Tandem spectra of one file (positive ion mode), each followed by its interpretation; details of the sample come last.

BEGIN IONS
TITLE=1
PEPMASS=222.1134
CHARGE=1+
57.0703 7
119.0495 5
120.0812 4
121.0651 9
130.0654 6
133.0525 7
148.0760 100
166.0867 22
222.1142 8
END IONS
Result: The ion is C12H16NO3+. RT = 136 s

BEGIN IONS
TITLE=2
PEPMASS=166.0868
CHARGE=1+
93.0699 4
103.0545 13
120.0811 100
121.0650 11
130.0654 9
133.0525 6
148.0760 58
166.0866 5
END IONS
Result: The ion is C9H12NO2+. May be an in-source fragment. RT = 137 s

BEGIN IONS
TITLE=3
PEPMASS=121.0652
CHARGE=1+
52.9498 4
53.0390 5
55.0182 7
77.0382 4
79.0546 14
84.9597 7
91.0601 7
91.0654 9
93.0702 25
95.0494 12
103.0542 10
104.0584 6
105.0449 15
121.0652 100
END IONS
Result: The ion is C8H9O+. RT = 138 s

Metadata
Organism or sample type: Homo sapiens
Instrument: Q Exactive
Clinical group: cystic fibrosis
Treatment: before Trikafta
Title: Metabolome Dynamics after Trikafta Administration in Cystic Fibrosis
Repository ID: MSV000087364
